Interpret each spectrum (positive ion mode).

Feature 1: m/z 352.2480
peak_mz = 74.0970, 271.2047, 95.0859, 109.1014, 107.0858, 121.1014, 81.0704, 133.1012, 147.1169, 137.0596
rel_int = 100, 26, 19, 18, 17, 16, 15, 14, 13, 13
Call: Composition C20H34NO4+; not identified further. Confidence 1.00. Retention time: 7.0 min.

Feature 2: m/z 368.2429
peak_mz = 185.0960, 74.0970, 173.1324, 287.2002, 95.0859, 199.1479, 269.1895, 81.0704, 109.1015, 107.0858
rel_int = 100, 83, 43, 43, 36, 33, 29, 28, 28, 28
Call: Fragments: 287.2002 C19H27O2+, 199.1479 C15H19+, 185.0960 C13H13O+, 95.0859 C7H11+. Composition C20H34NO5+; not identified further. Confidence 1.00. Retention time: 7.0 min.

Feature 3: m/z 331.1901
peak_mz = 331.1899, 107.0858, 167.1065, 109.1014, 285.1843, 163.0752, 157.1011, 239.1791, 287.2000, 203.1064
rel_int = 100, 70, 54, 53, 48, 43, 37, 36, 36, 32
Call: Fragment formulas: 167.1065 C10H15O2+, 109.1014 C8H13+, 107.0858 C8H11+. Composition C20H27O4+; not identified further. Confidence 0.99. Retention time: 7.1 min.

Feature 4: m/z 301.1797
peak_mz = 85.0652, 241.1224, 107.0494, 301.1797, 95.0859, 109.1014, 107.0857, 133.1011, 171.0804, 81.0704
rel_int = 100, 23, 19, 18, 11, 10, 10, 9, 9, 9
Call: Peaks explained: 241.1224 C16H17O2+, 107.0494 C7H7O+, 85.0652 C5H9O+. Composition C19H25O3+; not identified further. Confidence 0.99. Retention time: 7.1 min.

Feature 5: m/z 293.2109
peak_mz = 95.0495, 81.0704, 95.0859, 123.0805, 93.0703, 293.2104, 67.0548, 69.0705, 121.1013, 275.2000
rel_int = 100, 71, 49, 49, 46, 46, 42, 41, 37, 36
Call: Main product ions: 95.0495 C6H7O+, 81.0704 C6H9+. Composition C18H29O3+; not identified further. Confidence 1.00. Retention time: 7.1 min.

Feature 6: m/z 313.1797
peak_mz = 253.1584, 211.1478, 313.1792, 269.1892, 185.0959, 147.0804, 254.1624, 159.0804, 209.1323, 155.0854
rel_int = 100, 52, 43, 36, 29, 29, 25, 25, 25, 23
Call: Assigned ions: 253.1584 C18H21O+, 211.1478 C16H19+, 209.1323 C16H17+, 185.0959 C13H13O+, 159.0804 C11H11O+, 155.0854 C12H11+. Composition C20H25O3+; not identified further. Confidence 1.00. Retention time: 7.1 min.

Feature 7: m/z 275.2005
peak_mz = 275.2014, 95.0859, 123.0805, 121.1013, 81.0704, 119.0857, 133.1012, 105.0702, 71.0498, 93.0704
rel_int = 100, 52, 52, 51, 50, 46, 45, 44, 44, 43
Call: Peaks explained: 123.0805 C8H11O+, 119.0857 C9H11+, 105.0702 C8H9+, 95.0859 C7H11+, 81.0704 C6H9+, 71.0498 C4H7O+. Composition C18H27O2+; not identified further. Confidence 1.00. Retention time: 7.1 min.

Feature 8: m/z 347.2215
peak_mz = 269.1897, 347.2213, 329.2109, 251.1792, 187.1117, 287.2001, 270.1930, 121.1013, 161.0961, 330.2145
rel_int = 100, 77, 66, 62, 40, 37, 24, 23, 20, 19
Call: Fragment formulas: 329.2109 C21H29O3+, 269.1897 C19H25O+, 251.1792 C19H23+. C21H31O4+; most likely C21H30O4 as [M+H]+. No structure assigned. Confidence 0.99. Retention time: 7.1 min.

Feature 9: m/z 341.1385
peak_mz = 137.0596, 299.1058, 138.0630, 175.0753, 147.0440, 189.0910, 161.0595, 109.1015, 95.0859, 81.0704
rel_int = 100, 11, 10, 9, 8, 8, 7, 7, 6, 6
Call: Fragments: 189.0910 C12H13O2+, 175.0753 C11H11O2+, 147.0440 C9H7O2+, 137.0596 C8H9O2+. Composition C20H21O5+; not identified further. Confidence 1.00. Retention time: 7.1 min.

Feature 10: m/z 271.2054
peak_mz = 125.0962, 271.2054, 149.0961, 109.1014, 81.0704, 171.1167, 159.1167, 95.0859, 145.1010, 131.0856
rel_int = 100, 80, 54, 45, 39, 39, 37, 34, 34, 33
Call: Fragments: 125.0962 C8H13O+, 109.1014 C8H13+, 95.0859 C7H11+, 81.0704 C6H9+. Composition C19H27O+; not identified further. Confidence 1.00. Retention time: 7.1 min.

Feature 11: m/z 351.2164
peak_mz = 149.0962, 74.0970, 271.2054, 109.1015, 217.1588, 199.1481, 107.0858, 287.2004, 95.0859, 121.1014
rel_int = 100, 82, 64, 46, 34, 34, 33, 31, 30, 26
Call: Peaks explained: 271.2054 C19H27O+, 109.1015 C8H13+. C20H31O5+; most likely C20H30O5 as [M+H]+. No structure assigned. Confidence 0.95. Retention time: 7.1 min.

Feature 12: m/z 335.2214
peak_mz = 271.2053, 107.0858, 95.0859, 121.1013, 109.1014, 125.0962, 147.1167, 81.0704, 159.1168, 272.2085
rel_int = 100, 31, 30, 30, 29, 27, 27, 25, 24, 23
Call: Fragment formulas: 271.2053 C19H27O+, 109.1014 C8H13+, 107.0858 C8H11+, 95.0859 C7H11+. C20H31O4+; most likely C20H30O4 as [M+H]+. No structure assigned. Confidence 0.94. Retention time: 7.1 min.
Structure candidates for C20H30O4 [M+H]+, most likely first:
  C=CC1(C)CC(O)C2(CCC3C(C)(C(=O)O)CCCC3(C)C2=O)C1 0.12
  CC1(C(=O)O)CCCC2(C)C3CCC4CC3(CCC12)CC4C(=O)O 0.10
  Agathic acid, C=C1CCC2C(C)(C(=O)O)CCCC2(C)C1CCC(C)=CC(=O)O 0.05
  CC12CCC3C4(C)CCCC(C)(C(=O)O)C4CCC3(C1)C(O)C2=O 0.04
  CC1C(=O)C23CCC4C(C)(C(=O)O)CCCC4(C)C2(O)CCC1C3 0.04
  none of these 0.65

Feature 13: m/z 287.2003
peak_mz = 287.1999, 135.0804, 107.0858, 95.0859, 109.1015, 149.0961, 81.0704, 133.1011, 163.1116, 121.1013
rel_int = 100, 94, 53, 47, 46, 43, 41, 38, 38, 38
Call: Composition C19H27O2+; not identified further. Confidence 1.00. Retention time: 7.1 min.

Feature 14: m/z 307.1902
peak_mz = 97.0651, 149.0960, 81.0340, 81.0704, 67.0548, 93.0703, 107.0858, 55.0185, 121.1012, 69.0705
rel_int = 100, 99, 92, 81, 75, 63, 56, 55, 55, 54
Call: Assigned ions: 97.0651 C6H9O+, 81.0704 C6H9+, 81.0340 C5H5O+, 67.0548 C5H7+. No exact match. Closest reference: FA 18:3;O2 ([M+H-H2O]+ 293.2111), shifted by +13.9793 (+O -H2). 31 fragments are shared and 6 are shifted. Ion formula C18H27O4+. Suggests CH2 oxidized to a carbonyl. Treat the relationship as a lead only. Retention time: 7.1 min.

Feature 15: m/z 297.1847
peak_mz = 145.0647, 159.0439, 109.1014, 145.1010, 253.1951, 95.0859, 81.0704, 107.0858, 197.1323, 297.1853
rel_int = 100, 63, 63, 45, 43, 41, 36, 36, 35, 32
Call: Fragment formulas: 253.1951 C19H25+, 159.0439 C10H7O2+, 145.0647 C10H9O+, 109.1014 C8H13+, 95.0859 C7H11+, 81.0704 C6H9+. Composition C20H25O2+; not identified further. Confidence 1.00. Retention time: 7.1 min.

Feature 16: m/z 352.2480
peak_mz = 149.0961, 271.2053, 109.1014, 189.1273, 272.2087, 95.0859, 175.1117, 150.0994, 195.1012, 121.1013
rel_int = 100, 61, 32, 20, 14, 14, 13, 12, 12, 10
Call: Fragment formulas: 271.2053 C19H27O+, 195.1012 C11H15O3+, 189.1273 C13H17O+, 175.1117 C12H15O+, 109.1014 C8H13+, 95.0859 C7H11+. Composition C20H34NO4+; not identified further. Confidence 1.00. Retention time: 7.1 min.

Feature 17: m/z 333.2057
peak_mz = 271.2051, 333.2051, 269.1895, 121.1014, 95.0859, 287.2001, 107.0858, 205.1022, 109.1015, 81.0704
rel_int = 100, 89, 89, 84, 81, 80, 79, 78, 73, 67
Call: Fragments: 271.2051 C19H27O+, 269.1895 C19H25O+, 95.0859 C7H11+. Composition C20H29O4+; not identified further. Confidence 1.00. Retention time: 7.1 min.

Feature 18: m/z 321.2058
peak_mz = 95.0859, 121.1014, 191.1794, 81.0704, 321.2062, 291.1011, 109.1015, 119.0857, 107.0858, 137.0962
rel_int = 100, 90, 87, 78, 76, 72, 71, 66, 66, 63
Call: Assigned ions: 95.0859 C7H11+, 81.0704 C6H9+. Formula C19H28O4, ion [M+H]+. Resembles 3-HYDROXY-4-(SUCCIN-2-YL)-CARYOLANE delta-LACTONE (CC12CCC3C(CC3(C)C)C3(C1)OC(=O)CC(C(=O)O)C3CC2) but not peak for peak; possibly an isomer. Retention time: 7.2 min.

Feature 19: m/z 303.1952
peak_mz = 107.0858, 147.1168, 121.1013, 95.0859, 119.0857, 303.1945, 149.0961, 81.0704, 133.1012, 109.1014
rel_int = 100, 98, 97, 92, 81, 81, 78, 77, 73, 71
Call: Main product ions: 119.0857 C9H11+, 107.0858 C8H11+, 95.0859 C7H11+. Composition C19H27O3+; not identified further. Confidence 1.00. Retention time: 7.2 min.

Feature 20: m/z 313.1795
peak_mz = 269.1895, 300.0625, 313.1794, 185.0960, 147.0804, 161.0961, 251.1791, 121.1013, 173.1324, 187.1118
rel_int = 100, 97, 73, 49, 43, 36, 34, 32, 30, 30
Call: Peaks explained: 269.1895 C19H25O+, 251.1791 C19H23+, 185.0960 C13H13O+, 161.0961 C11H13O+. Composition C20H25O3+; not identified further. Confidence 1.00. Retention time: 7.2 min.

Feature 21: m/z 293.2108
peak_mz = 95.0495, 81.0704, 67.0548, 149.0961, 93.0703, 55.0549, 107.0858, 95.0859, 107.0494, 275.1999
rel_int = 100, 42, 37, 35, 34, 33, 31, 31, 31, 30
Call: Peaks explained: 95.0495 C6H7O+, 81.0704 C6H9+. Composition C18H29O3+; not identified further. Class: Fatty Acyls. Confidence 1.00. Retention time: 7.2 min.

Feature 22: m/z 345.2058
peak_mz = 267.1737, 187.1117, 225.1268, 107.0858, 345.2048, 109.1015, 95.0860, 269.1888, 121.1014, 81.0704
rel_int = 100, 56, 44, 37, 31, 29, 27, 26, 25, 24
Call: Peaks explained: 267.1737 C19H23O+, 225.1268 C16H17O+, 187.1117 C13H15O+. C21H29O4+; most likely C21H28O4 as [M+H]+. No structure assigned. Confidence 0.91. Retention time: 7.2 min.
Structure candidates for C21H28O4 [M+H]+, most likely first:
  COC(=O)C1(C)CCCC2(C)c3ccc(C(C)C)cc3C(=O)C(O)C12 0.19
  COC1c2cc(C(C)C)c(O)cc2C2(C)CCCC3(C)C(=O)OC1C32 0.05
  Methyl 15-hydroxy-7-oxodehydroabietate, COC(=O)C1(C)CCCC2(C)c3ccc(C(C)(C)O)cc3C(=O)CC12 0.04
  none of these 0.72

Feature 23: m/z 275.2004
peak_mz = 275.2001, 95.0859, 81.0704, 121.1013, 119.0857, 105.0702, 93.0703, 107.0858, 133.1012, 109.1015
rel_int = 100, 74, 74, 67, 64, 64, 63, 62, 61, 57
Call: Assigned ions: 95.0859 C7H11+, 81.0704 C6H9+. Composition C18H27O2+; not identified further. Confidence 1.00. Retention time: 7.2 min.

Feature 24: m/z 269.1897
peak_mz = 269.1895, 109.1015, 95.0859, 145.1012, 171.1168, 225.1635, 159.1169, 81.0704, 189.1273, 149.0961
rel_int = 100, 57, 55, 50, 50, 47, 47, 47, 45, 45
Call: Main product ions: 109.1015 C8H13+, 95.0859 C7H11+. Composition C19H25O+; not identified further. Confidence 1.00. Retention time: 7.2 min.

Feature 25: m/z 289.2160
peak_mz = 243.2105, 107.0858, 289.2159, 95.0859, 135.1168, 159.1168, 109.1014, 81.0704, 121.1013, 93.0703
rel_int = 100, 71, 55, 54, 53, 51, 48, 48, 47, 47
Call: Fragments: 243.2105 C18H27+, 107.0858 C8H11+, 95.0859 C7H11+. Composition C19H29O2+; not identified further. Confidence 1.00. Retention time: 7.2 min.

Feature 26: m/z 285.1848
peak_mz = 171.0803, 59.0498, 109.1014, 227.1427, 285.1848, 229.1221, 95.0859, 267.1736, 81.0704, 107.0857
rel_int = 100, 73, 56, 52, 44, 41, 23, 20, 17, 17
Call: Peaks explained: 171.0803 C12H11O+, 59.0498 C3H7O+. Composition C19H25O2+; not identified further. Confidence 1.00. Retention time: 7.2 min.

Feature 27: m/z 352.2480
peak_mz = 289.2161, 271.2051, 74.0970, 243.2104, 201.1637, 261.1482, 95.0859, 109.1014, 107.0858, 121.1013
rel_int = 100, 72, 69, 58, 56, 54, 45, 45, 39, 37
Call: Assigned ions: 289.2161 C19H29O2+, 271.2051 C19H27O+, 243.2104 C18H27+. Composition C20H34NO4+; not identified further. Confidence 1.00. Retention time: 7.2 min.

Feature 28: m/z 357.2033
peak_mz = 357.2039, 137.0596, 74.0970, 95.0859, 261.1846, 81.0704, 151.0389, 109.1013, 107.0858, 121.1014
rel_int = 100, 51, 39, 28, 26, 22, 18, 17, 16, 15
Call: Fragment formulas: 261.1846 C17H25O2+, 151.0389 C8H7O3+, 137.0596 C8H9O2+, 109.1013 C8H13+, 95.0859 C7H11+, 81.0704 C6H9+. C20H30NaO4+; most likely C20H30O4 as [M+Na]+. No structure assigned. Confidence 0.96. Retention time: 7.2 min.

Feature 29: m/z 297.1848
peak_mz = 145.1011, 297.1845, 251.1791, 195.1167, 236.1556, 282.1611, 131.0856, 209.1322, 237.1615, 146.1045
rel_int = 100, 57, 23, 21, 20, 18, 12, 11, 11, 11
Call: Fragment formulas: 251.1791 C19H23+, 209.1322 C16H17+, 195.1167 C15H15+. Composition C20H25O2+; not identified further. Confidence 1.00. Retention time: 7.2 min.

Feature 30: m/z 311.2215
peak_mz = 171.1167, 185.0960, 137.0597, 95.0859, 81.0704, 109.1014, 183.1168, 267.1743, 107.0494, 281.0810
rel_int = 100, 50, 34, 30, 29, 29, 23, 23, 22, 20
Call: Fragments: 137.0597 C8H9O2+, 109.1014 C8H13+, 107.0494 C7H7O+, 95.0859 C7H11+, 81.0704 C6H9+. Composition C18H31O4+; not identified further. Confidence 0.97. Retention time: 7.3 min.

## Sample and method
Source given for the study: environmental samples
Instrument: Q Exactive HF
Preparation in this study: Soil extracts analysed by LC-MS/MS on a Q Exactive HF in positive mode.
This injection: setting: forest; material: forest soil; method: positive mode LC-MS/MS, Q Exactive HF
Project: Tuebingen Forest Soil Meta-Metabolome
